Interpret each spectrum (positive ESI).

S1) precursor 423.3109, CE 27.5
[55.0551,6] <C4H7+>
[67.0551,9] <C5H7+>
[69.0707,11] <C5H9+>
[79.0549,6] <C6H7+>
[81.0706,14] <C6H9+>
[83.0862,6] <C6H11+>
[93.0705,9] <C7H9+>
[95.0861,13] <C7H11+>
[105.0705,5] <C8H9+>
[107.0861,9] <C8H11+>
[109.0653,13] <C7H9O+>
[109.1016,6] <C8H13+>
[119.0860,7] <C9H11+>
[121.1013,5] <C9H13+>
[123.0808,50] <C8H11O+>
[133.1015,5] <C10H13+>
[135.0808,8] <C9H11O+>
[179.1432,23] <C12H19O+>
[303.2686,5] <C21H35O+>
[331.2634,35] <C22H35O2+ (C3H8O3 lost)>
[349.2741,8] <C22H37O3+ (C3H6O2 lost)>
[423.3109,100] <C25H43O5+ (precursor)>
ID: Ion C25H43O5+, likely [M+H]+ of C25H42O5; structure open. (p = 0.83).
Structure candidates for C25H42O5 [M+H]+, most likely first: CCCCCc1oc(C=CCCCCCCCCC(=O)OCC(O)CO)c(C)c1C (in silico) (0.16); none of these (0.84)

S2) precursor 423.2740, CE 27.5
[55.0551,19] <C4H7+>
[67.0551,100] <C5H7+>
[69.0707,25] <C5H9+>
[79.0550,37] <C6H7+>
[81.0707,78] <C6H9+>
[91.0549,33] <C7H7+>
[93.0705,52] <C7H9+>
[95.0862,59] <C7H11+>
[105.0704,24] <C8H9+>
[107.0860,38] <C8H11+>
[109.1016,52] <C8H13+>
[117.0704,14] <C9H9+>
[119.0857,22] <C9H11+>
[121.1016,17] <C9H13+>
[131.0856,22] <C10H11+>
[133.1014,20] <C10H13+>
[135.1170,18] <C10H15+>
[145.1013,17] <C11H13+>
[147.1171,14] <C11H15+>
[149.1329,17] <C11H17+>
[159.1174,16] <C12H15+>
[423.2747,28] <C24H39O6+ (precursor)>
ID: Ion formula C24H39O6+; adduct and structure open. (p = 0.99).

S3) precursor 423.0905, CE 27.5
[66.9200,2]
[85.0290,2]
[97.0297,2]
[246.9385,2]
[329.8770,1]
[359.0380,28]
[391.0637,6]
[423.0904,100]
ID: No confident match or formula.

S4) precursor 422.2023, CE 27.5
[69.0344,5] <C4H5O+>
[70.0738,3]
[81.0707,4] <C6H9+>
[85.0292,6] <C4H5O2+>
[91.0551,4]
[93.0706,4]
[95.0497,5] <C6H7O+>
[95.0862,3]
[105.0703,5] <C8H9+>
[119.0859,5] <C9H11+>
[133.1015,4] <C10H13+>
[137.0598,4] <C8H9O2+>
[148.0518,6]
[161.0961,6] <C11H13O+>
[179.1068,13] <C11H15O2+>
[181.0861,100] <C10H13O3+>
[195.1014,6] <C11H15O3+>
[207.1016,14] <C12H15O3+>
[207.1385,5] <C13H19O2+>
[225.1124,28] <C12H17O4+>
[225.1465,5]
[243.1233,17] <C12H19O5+>
ID: Ion C18H32NO10+, likely [M+NH4]+ of C18H28O10; structure open. (p = 0.92).

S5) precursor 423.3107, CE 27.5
[55.0552,5] <C4H7+>
[57.0708,5] <C4H9+>
[67.0551,8] <C5H7+>
[69.0707,6] <C5H9+>
[79.0549,6] <C6H7+>
[81.0706,13] <C6H9+>
[91.0548,4] <C7H7+>
[93.0705,7] <C7H9+>
[95.0861,11] <C7H11+>
[105.0704,5] <C8H9+>
[107.0861,8] <C8H11+>
[109.0653,18] <C7H9O+>
[109.1016,4] <C8H13+>
[119.0859,7] <C9H11+>
[121.1014,5] <C9H13+>
[123.0807,37] <C8H11O+>
[133.1012,4] <C10H13+>
[135.0807,5] <C9H11O+>
[179.1432,81] <C12H19O+>
[331.2633,35] <C22H35O2+ (C3H8O3 lost)>
[349.2739,9] <C22H37O3+ (C3H6O2 lost)>
[423.3108,100] <C25H43O5+ (precursor)>
ID: Ion C25H43O5+, likely [M+H]+ of C25H42O5; structure open. (p = 0.83).
Structure candidates for C25H42O5 [M+H]+, most likely first: CCCCCc1oc(C=CCCCCCCCCC(=O)OCC(O)CO)c(C)c1C (in silico) (0.16); none of these (0.84)

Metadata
Species named by the depositors: Euonymus alatus
Acquired on: Q Exactive
Title: Reference metabolome of Euonymus alatus, several tissues, redundant spectra removed
